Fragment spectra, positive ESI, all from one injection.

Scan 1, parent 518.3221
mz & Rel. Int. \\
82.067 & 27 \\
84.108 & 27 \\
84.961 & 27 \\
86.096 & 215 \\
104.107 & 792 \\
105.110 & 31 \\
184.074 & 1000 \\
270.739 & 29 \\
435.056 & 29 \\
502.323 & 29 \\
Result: The ion is C24H50NNaO7P+. This ion alone may not settle the call. Confidence 0.98. Retention time: 6.7 min.
Peaks: 86.096: C5H12N+; 104.107: C5H14NO+

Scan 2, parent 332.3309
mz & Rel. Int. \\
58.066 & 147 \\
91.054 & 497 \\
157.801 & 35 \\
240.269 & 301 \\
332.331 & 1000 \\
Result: Benzyl-dimethyl-tetradecylammonium, CCCCCCCCCCCCCC[N+](C)(C)Cc1ccccc1 or a close isomer (C23H42N, [M]+). Confidence 0.96. Retention time: 6.7 min.
Peaks: 58.066: C3H8N+; 91.054: C7H7+; 240.269: C16H34N+ (loss of C7H8); 332.331: C23H42N+ precursor
Possible structures for C23H42N [M]+ (probability): 96% Benzyl-dimethyl-tetradecylammonium, CCCCCCCCCCCCCC[N+](C)(C)Cc1ccccc1; 4% not listed

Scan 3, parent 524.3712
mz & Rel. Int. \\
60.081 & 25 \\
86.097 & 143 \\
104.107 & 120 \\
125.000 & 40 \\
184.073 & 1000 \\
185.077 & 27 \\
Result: [M+H]+ of LPC 18:0, C26H54NO7P (rule-based lipid annotation). Retention time: 6.7 min.
Peaks: 86.097: C5H12N+; 104.107: C5H14NO+; 184.073: C5H15NO4P+

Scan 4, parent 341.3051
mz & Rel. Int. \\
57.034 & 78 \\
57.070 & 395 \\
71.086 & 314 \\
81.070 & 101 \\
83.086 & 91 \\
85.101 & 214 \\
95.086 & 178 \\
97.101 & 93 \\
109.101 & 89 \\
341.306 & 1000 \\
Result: The ion is C21H41O3+. Confidence 1.00. Retention time: 6.8 min.
Peaks: 57.034: C3H5O+; 57.070: C4H9+; 71.086: C5H11+; 81.070: C6H9+; 83.086: C6H11+; 85.101: C6H13+; 95.086: C7H11+; 97.101: C7H13+; 109.101: C8H13+; 341.306: C21H41O3+ precursor

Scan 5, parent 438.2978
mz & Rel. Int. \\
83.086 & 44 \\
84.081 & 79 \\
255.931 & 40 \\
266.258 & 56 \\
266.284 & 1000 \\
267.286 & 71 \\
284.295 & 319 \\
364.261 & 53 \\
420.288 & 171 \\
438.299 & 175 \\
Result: Tentative: LPE O-16:1 (C21H44NO6P, [M+H]+). The chain is known only by its carbons and double bonds. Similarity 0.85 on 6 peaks. Retention time: 6.8 min.
Peaks: 83.086: C6H11+; 84.081: C5H10N+; 266.284: C18H36N+; 284.295: C18H38NO+; 364.261: C18H39NO4P+ (loss of C3H6O2); 420.288: C21H43NO5P+ (loss of H2O); 438.299: C21H45NO6P+ precursor

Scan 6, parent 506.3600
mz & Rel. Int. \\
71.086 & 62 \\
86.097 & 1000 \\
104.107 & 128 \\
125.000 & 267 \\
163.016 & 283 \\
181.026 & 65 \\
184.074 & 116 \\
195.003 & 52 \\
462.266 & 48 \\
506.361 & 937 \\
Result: The ion is C26H53NO6P+. Confidence 1.00. Retention time: 6.9 min.
Peaks: 71.086: C5H11+; 86.097: C5H12N+; 104.107: C5H14NO+; 125.000: C2H6O4P+; 163.016: C5H8O4P+; 181.026: C5H10O5P+; 184.074: C5H15NO4P+; 506.361: C26H53NO6P+ precursor

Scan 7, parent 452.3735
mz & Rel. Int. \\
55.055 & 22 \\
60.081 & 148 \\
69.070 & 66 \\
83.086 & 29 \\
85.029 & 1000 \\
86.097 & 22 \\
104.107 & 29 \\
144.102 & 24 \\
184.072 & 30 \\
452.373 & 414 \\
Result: The ion is C27H50NO4+. Class: Fatty Acyls. Confidence 1.00. Retention time: 6.9 min.
Peaks: 60.081: C3H10N+; 69.070: C5H9+; 85.029: C4H5O2+; 452.373: C27H50NO4+ precursor

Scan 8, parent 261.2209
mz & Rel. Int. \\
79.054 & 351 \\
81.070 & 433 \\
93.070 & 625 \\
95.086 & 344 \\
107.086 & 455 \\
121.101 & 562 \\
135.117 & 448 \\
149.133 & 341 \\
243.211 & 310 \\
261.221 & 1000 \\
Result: The ion is C18H29O+. Confidence 1.00. Retention time: 6.9 min.
Peaks: 79.054: C6H7+; 81.070: C6H9+; 93.070: C7H9+; 95.086: C7H11+; 107.086: C8H11+; 121.101: C9H13+; 135.117: C10H15+; 149.133: C11H17+; 243.211: C18H27+ (loss of H2O); 261.221: C18H29O+ precursor

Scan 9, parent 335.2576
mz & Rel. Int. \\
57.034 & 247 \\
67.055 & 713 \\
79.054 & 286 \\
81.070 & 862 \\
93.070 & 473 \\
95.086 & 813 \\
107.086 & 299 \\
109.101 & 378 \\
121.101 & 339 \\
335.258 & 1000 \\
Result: The ion is C21H35O3+. Confidence 1.00. Retention time: 6.9 min.
Peaks: 57.034: C3H5O+; 67.055: C5H7+; 79.054: C6H7+; 81.070: C6H9+; 93.070: C7H9+; 95.086: C7H11+; 107.086: C8H11+; 109.101: C8H13+; 121.101: C9H13+; 335.258: C21H35O3+ precursor

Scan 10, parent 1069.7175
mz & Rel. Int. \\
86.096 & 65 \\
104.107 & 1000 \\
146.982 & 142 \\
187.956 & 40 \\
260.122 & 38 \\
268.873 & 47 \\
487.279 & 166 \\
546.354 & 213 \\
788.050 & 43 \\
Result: The ion is C52H108N2NaO14P2+. Confidence 0.99. Retention time: 6.9 min.
Peaks: 86.096: C5H12N+; 104.107: C5H14NO+; 146.982: C2H5NaO4P+

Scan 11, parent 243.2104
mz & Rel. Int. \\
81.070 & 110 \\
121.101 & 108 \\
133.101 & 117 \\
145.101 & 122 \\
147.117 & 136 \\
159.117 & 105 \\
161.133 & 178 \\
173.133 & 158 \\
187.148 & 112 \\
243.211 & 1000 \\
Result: The ion is C18H27+. Confidence 1.00. Retention time: 6.9 min.
Peaks: 81.070: C6H9+; 121.101: C9H13+; 133.101: C10H13+; 145.101: C11H13+ (loss of C7H14); 147.117: C11H15+ (loss of C7H12); 159.117: C12H15+ (loss of C6H12); 161.133: C12H17+ (loss of C6H10); 173.133: C13H17+ (loss of C5H10); 187.148: C14H19+ (loss of C4H8); 243.211: C18H27+ precursor

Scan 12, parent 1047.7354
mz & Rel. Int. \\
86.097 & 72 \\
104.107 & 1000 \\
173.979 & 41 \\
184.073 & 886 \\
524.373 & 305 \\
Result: The ion is C52H109N2O14P2+. Class: Glycerophospholipids. Confidence 0.99. Retention time: 6.9 min.
Peaks: 86.097: C5H12N+; 104.107: C5H14NO+; 173.979: CH5NO7P+; 184.073: C5H15NO4P+

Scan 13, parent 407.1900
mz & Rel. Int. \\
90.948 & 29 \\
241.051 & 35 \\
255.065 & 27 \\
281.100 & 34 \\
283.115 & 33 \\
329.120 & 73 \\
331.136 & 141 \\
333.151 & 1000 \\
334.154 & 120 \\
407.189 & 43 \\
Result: No annotation. Retention time: 6.9 min.

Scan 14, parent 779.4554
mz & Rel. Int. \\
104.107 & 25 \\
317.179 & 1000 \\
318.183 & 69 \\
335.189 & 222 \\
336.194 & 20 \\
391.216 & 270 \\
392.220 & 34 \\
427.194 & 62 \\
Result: No confident match or formula. Retention time: 6.9 min.

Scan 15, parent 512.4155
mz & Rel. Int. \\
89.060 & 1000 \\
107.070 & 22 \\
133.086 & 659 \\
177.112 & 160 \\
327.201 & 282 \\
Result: C26H58NO8+; most likely C26H54O8 as [M+NH4]+. No structure assigned. Confidence 0.96. Retention time: 7.0 min.
Peaks: 89.060: C4H9O2+; 133.086: C6H13O3+; 177.112: C8H17O4+; 327.201: C14H31O8+
Possible structures for C26H54O8 [M+NH4]+ (probability): 30% Dodecylheptaglycol, CCCCCCCCCCCCOCCOCCOCCOCCOCCOCCOCCO; 5% CCCCCCCCCCC(C)OCCOCCOCCOCCOCCOCCOCCO (in silico); 65% not listed

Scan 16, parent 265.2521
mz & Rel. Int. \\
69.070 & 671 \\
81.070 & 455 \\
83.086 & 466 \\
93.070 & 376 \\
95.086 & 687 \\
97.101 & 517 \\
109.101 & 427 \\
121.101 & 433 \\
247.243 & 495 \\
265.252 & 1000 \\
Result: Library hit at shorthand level: FA 18:1 | C18H34O2 | [M+H-H2O]+. Retention time: 7.0 min.
Peaks: 69.070: C5H9+; 81.070: C6H9+; 83.086: C6H11+; 93.070: C7H9+; 95.086: C7H11+; 97.101: C7H13+; 109.101: C8H13+; 121.101: C9H13+; 247.243: C18H31+ (loss of H2O); 265.252: C18H33O+ precursor

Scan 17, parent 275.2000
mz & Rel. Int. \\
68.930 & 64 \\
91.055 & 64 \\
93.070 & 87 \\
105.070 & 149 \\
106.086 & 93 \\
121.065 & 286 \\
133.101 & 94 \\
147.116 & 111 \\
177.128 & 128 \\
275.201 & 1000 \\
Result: The ion is C18H27O2+. Confidence 0.99. Retention time: 7.0 min.
Peaks: 91.055: C7H7+; 93.070: C7H9+; 105.070: C8H9+; 121.065: C8H9O+; 133.101: C10H13+; 147.116: C11H15+; 177.128: C12H17O+ (loss of C6H10O); 275.201: C18H27O2+ precursor

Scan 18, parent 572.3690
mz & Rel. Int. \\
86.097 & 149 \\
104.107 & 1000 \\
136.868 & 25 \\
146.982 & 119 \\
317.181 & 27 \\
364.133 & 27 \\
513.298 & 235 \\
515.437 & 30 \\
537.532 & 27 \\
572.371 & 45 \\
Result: C28H56NNaO7P+; most likely C28H56NO7P as [M+Na]+. No structure assigned. Class: Glycerophospholipids. Confidence 0.97. Retention time: 7.0 min.
Peaks: 86.097: C5H12N+; 104.107: C5H14NO+; 146.982: C2H5NaO4P+; 513.298: C25H47NaO7P+ (loss of C3H9N); 572.371: C28H56NNaO7P+ precursor

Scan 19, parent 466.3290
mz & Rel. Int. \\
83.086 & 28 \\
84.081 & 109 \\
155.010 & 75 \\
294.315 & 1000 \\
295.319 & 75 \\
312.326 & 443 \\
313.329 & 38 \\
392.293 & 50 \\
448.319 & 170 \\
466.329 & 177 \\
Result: C23H49NO6P+; most likely C23H48NO6P as [M+H]+. No structure assigned. Confidence 0.97. Retention time: 7.0 min.
Peaks: 84.081: C5H10N+; 155.010: C3H8O5P+; 294.315: C20H40N+; 312.326: C20H42NO+; 392.293: C20H43NO4P+ (loss of C3H6O2); 448.319: C23H47NO5P+ (loss of H2O); 466.329: C23H49NO6P+ precursor

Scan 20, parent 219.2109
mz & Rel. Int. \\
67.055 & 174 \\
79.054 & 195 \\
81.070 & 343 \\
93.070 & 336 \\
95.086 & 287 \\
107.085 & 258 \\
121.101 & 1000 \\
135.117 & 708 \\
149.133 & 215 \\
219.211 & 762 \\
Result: The ion is C16H27+. Confidence 1.00. Retention time: 7.1 min.
Peaks: 67.055: C5H7+; 79.054: C6H7+; 81.070: C6H9+; 93.070: C7H9+; 95.086: C7H11+; 107.085: C8H11+; 121.101: C9H13+ (loss of C7H14); 135.117: C10H15+ (loss of C6H12); 149.133: C11H17+ (loss of C5H10); 219.211: C16H27+ precursor

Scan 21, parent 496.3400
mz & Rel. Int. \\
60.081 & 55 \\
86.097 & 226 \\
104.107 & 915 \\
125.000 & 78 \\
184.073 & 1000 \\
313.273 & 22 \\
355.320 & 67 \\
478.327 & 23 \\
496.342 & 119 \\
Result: The ion is C24H51NO7P+. Class: Glycerophospholipids. Confidence 1.00. Retention time: 7.1 min.
Peaks: 60.081: C3H10N+; 86.097: C5H12N+; 104.107: C5H14NO+; 125.000: C2H6O4P+; 184.073: C5H15NO4P+; 355.320: C22H43O3+; 496.342: C24H51NO7P+ precursor

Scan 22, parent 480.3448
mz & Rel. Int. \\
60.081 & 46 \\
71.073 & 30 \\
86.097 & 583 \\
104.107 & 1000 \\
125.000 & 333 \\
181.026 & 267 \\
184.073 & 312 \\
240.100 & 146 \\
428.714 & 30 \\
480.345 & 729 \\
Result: The ion is C24H51NO6P+. Class: Glycerophospholipids. Confidence 1.00. Retention time: 7.1 min.
Peaks: 60.081: C3H10N+; 86.097: C5H12N+; 104.107: C5H14NO+; 125.000: C2H6O4P+; 181.026: C5H10O5P+; 184.073: C5H15NO4P+; 240.100: C8H19NO5P+; 480.345: C24H51NO6P+ precursor

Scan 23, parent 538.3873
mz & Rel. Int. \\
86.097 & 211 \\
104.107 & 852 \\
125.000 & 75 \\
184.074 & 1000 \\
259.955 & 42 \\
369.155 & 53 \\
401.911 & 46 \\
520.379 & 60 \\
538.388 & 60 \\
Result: lysophosphatidylcholine; LPC 19:0; C27H56NO7P; [M+H]+. Branching and the place of the chain on the backbone are not determined. Retention time: 7.2 min.
Peaks: 86.097: C5H12N+; 104.107: C5H14NO+; 125.000: C2H6O4P+; 184.074: C5H15NO4P+; 538.388: C27H57NO7P+ precursor

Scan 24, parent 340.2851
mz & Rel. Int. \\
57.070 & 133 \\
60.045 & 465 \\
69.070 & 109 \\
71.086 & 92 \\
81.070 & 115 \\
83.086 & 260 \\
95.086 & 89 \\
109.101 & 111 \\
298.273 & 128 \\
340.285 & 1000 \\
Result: The ion is C20H38NO3+. Confidence 1.00. Retention time: 7.2 min.
Peaks: 57.070: C4H9+; 60.045: C2H6NO+; 69.070: C5H9+; 71.086: C5H11+; 81.070: C6H9+; 83.086: C6H11+; 95.086: C7H11+; 109.101: C8H13+; 298.273: C18H36NO2+ (loss of C2H2O); 340.285: C20H38NO3+ precursor

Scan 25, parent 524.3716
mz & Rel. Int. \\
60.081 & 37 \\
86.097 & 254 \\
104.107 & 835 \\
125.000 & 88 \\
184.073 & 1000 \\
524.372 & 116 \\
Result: LPC 18:0, C26H54NO7P, [M+H]+; lysophosphatidylcholine by its class-specific fragments. Retention time: 7.2 min.
Peaks: 86.097: C5H12N+; 104.107: C5H14NO+; 125.000: C2H6O4P+; 184.073: C5H15NO4P+; 524.372: C26H55NO7P+ precursor

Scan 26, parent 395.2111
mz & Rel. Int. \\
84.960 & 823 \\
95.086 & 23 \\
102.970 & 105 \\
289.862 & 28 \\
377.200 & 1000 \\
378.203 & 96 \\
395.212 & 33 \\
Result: Unassigned. Retention time: 7.2 min.

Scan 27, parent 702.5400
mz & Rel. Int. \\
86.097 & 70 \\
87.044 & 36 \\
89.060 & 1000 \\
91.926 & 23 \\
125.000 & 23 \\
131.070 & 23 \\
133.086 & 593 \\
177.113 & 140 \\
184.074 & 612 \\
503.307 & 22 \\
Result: Precursor ion composition C39H77NO7P+; no structure assigned. Retention time: 7.2 min.
Peaks: 86.097: C5H12N+; 184.074: C5H15NO4P+

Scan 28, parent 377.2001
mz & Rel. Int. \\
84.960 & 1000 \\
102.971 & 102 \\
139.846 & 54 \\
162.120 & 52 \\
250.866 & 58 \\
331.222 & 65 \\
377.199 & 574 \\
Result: No confident match or formula. Retention time: 7.3 min.

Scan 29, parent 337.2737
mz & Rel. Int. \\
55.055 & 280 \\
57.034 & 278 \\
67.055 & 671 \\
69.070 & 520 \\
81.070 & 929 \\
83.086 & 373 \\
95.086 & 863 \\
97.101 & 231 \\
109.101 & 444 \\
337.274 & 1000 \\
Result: The ion is C21H37O3+. Confidence 1.00. Retention time: 7.3 min.
Peaks: 55.055: C4H7+; 57.034: C3H5O+; 67.055: C5H7+; 69.070: C5H9+; 81.070: C6H9+; 83.086: C6H11+; 95.086: C7H11+; 97.101: C7H13+; 109.101: C8H13+; 337.274: C21H37O3+ precursor

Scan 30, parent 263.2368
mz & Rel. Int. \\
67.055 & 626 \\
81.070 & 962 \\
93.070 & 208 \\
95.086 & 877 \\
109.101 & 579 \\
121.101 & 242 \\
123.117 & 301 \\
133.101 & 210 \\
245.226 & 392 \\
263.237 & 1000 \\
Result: The ion is C18H31O+. Confidence 1.00. Retention time: 7.3 min.
Peaks: 67.055: C5H7+; 81.070: C6H9+; 93.070: C7H9+; 95.086: C7H11+; 109.101: C8H13+; 121.101: C9H13+; 123.117: C9H15+; 133.101: C10H13+; 245.226: C18H29+ (loss of H2O); 263.237: C18H31O+ precursor

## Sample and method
Species: Mus musculus
Instrument: Q Exactive
Extract: methanol-water (1:1)
Material: stomach
Method: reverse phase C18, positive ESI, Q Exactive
Study: ABX 3D Mouse Plates 1-16
